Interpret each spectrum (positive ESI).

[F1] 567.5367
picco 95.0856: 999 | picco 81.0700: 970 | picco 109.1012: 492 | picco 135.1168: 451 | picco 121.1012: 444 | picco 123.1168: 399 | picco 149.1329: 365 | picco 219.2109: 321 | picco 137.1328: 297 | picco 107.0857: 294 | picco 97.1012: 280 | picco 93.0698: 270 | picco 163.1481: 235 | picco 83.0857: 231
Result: Composition C36H71O4+; not identified further. Likely class: Fatty Acyls. RT = 623 s

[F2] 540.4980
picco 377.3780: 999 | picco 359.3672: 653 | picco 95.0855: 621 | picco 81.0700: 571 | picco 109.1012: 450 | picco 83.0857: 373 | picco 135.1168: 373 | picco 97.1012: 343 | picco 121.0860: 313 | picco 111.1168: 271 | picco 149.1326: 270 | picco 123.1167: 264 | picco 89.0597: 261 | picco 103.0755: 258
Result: Level 4: C33H66NO4+. RT = 658 s

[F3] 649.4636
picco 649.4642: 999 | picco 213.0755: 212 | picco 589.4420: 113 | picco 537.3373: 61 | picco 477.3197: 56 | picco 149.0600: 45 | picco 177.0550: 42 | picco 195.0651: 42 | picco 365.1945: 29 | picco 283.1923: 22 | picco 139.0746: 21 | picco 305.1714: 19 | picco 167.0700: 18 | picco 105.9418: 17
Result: C36H66NaO8+; most likely C36H66O8 as [M+Na]+. No structure assigned. Likely class: Carboxylic acids and derivatives. RT = 641 s

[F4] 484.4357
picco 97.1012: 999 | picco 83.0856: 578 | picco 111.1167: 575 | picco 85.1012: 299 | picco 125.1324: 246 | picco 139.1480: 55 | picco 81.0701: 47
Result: Ion formula probably C29H58NO4+. RT = 643 s

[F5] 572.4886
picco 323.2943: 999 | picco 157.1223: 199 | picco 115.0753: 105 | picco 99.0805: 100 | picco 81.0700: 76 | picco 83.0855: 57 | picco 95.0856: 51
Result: C33H66NO6+; most likely C33H62O6 as [M+NH4]+. No structure assigned. Likely class: Fatty Acyls. RT = 644 s

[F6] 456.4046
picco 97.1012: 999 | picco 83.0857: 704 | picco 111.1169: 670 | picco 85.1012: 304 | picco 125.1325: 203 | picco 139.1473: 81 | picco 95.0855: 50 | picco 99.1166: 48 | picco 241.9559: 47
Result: Main product ions: 111.1169 C8H15+, 97.1012 C7H13+, 83.0857 C6H11+. Composition C27H54NO4+; not identified further. RT = 613 s

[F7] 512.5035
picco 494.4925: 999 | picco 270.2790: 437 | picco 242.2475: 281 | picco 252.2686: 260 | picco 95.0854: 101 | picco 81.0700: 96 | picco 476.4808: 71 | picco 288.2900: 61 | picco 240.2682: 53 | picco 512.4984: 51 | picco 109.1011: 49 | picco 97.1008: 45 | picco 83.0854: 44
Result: Fragments: 494.4925 C32H64NO2+, 270.2790 C17H36NO+. C32H66NO3+; most likely C32H65NO3 as [M+H]+. No structure assigned. Likely class: Sphingolipids. RT = 647 s

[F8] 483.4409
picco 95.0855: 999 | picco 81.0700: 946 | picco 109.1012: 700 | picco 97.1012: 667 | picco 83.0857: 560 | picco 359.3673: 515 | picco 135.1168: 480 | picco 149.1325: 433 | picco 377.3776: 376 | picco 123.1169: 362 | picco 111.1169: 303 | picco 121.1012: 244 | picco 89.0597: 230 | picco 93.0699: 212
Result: C30H59O4+; most likely C30H58O4 as [M+H]+. No structure assigned. Likely class: Glycerolipids. RT = 607 s

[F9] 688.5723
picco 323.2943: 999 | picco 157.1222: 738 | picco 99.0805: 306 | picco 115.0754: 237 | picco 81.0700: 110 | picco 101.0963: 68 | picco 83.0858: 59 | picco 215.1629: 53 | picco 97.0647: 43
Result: Peaks explained: 323.2943 C21H39O2+, 157.1222 C9H17O2+, 115.0754 C6H11O2+, 101.0963 C6H13O+, 99.0805 C6H11O+, 81.0700 C6H9+. Level 4: C39H78NO8+. RT = 674 s

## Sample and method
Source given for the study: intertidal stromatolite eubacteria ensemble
MS platform: Q Exactive
Preparation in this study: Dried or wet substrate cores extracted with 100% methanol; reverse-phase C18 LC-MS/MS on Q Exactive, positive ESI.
Extract: methanol (100%)
Setting: Lower of pool
Time: day 2
Material: stromatolite substrate core
Core depth: bottom
Method: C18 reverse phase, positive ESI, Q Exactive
Data set: South African (Nov 2018) and San Diego (Jan 2019) stromatolites tissue/substrate only ESI+
MassIVE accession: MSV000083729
